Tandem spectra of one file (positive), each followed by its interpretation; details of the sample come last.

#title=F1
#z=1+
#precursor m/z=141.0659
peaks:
95.0161 = 12
95.0609 = 44 (C5H7N2+ (loss of CH2O2))
97.9678 = 15
98.0110 = 5 (C3H2N2O2+•)
99.0186 = 6 (C3H3N2O2+ (loss of C3H6))
112.0403 = 4 (C5H6NO2+ (loss of CH3N))
113.9613 = 4
115.9794 = 3
123.0591 = 4
125.0325 = 4
131.9090 = 3
131.9755 = 5
141.0665 = 100 (C6H9N2O2+ (precursor))
Likely formula C6H8N2O2 ([M+H]+, ion C6H9N2O2+). Confidence 0.97. RT 0.4 min.
Possible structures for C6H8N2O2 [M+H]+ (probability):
- Methylimidazoleacetic acid, Cn1cnc(CC(=O)O)c1 (34%)
- 2-amino-1,4-dihydropyridine-4-carboxylic acid, NC1=CC(C(=O)O)C=CN1 (5%)
- not listed (61%)

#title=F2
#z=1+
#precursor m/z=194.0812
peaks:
76.0396 = 100 (C2H6NO2+)
91.0542 = 40 (C7H7+ benzyl/tropylium)
135.1004 = 4
176.0668 = 7
194.0806 = 75 (C10H12NO3+ (precursor))
[M+H]+, C10H11NO3, C(=O)(O)CNC(=O)Cc1ccccc1, Phenylacetylglycine [level 2]. Class: Organic acids and derivatives / Carboxylic acids and derivatives. RT 3.1 min.

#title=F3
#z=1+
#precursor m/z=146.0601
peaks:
92.0567 = 2
98.9867 = 2
104.0103 = 2
118.0617 = 2
122.0129 = 3
128.0488 = 16 (C9H6N+ (loss of H2O))
134.0221 = 3
134.1028 = 1
146.0602 = 100 (C9H8NO+ (precursor))
Ion formula C9H8NO+; adduct and structure open. Possibly formed in the source. Confidence 1.00. RT 3.4 min.

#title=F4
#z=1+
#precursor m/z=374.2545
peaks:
85.0284 = 10 (C4H5O2+)
121.1028 = 11
130.0559 = 8
144.1037 = 14
171.1370 = 7 (C10H19O2+)
189.0359 = 8
219.0975 = 11
245.0725 = 9
255.9890 = 10
273.0202 = 7
279.2350 = 14
280.9943 = 7
294.0280 = 8
297.1646 = 9
298.1612 = 7
311.1110 = 7
313.9432 = 7
314.7242 = 10
315.0895 = 7
316.1722 = 7
317.0776 = 10
323.0547 = 10
329.9719 = 8
333.0623 = 7
348.0392 = 8
357.0956 = 7
372.1558 = 7
374.2522 = 100 (C19H36NO6+ (precursor))
Lipid: CAR 12:1;O2 (C19H35NO6, [M+H]+). RT 4.8 min.

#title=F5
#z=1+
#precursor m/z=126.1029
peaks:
81.0454 = 23 (C4H5N2+ (loss of C2H7N))
84.9639 = 5
98.0587 = 7
109.0131 = 4
109.0757 = 12 (C6H9N2+ (loss of NH3))
124.0860 = 6
126.1030 = 100 (C6H12N3+ (precursor))
Likely formula C6H11N3 ([M+H]+, ion C6H12N3+). Confidence 0.93. RT 0.3 min.

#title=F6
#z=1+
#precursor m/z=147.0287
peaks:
84.9620 = 7
101.0191 = 8
103.0611 = 9
129.0191 = 100 (C5H5O4+ (loss of H2O))
129.0696 = 12
130.0857 = 5
136.9556 = 8
Likely formula C5H6O5 ([M+H]+, ion C5H7O5+). Confidence 0.95. RT 0.5 min.
Possible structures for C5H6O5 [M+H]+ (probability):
- 3-hydroxypent-2-enedioic acid, O=C(O)C=C(O)CC(=O)O (13%)
- Alpha-ketoglutaric acid, O=C(O)CCC(=O)C(=O)O (8%)
- not listed (79%)

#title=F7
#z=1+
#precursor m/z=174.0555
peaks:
79.0559 = 8
86.0947 = 9
108.9898 = 5
109.0660 = 8
125.0018 = 7
131.0592 = 10
132.0438 = 7 (C8H6NO+ (loss of C2H2O))
146.0615 = 100 (C9H8NO+ (loss of CO))
146.9604 = 11
149.9805 = 11
150.0127 = 30
156.9737 = 8
167.9445 = 10
170.0003 = 8
174.0569 = 6 (C10H8NO2+ (precursor))
Ion formula C10H8NO2+; adduct and structure open. Confidence 0.94. RT 3.4 min.
Possible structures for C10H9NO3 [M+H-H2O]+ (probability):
- (2-oxo-2,3-dihydro-1H-indol-3-yl)acetic acid, O=C(O)CC1C(O)=Nc2ccccc21 (22%)
- not listed (78%)

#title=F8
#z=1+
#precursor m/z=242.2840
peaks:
85.1011 = 14 (C6H13+)
198.9774 = 3
201.9779 = 4
233.9022 = 5
242.2858 = 100 (C16H36N+ (precursor))
Ion formula C16H36N+; adduct and structure open. Class: Organonitrogen compounds. Confidence 1.00. RT 11.0 min.

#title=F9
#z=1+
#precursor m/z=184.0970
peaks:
81.0695 = 8 (C6H9+)
109.0639 = 100 (C7H9O+ (loss of C2H5NO2))
110.0670 = 6
141.9564 = 4
153.0122 = 4
159.9680 = 22
184.0980 = 35 (C9H14NO3+ (precursor))
Ion formula C9H14NO3+; adduct and structure open. Class: Carboxylic acids and derivatives. Confidence 0.99. RT 3.4 min.

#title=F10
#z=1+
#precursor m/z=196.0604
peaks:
80.9478 = 12
89.0560 = 9
121.0283 = 100 (C7H5O2+ (loss of C2H5NO2))
126.9681 = 6
165.0050 = 7
168.9246 = 10
172.9945 = 11
174.9796 = 10
177.0094 = 8
178.0893 = 11
178.9238 = 5
193.0225 = 12
Ion formula C9H10NO4+; adduct and structure open. Confidence 0.97. RT 1.5 min.

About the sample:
Species: Mus musculus
Instrument: maXis
Treatment: saline, Streptococcus
Material: urine
Dataset: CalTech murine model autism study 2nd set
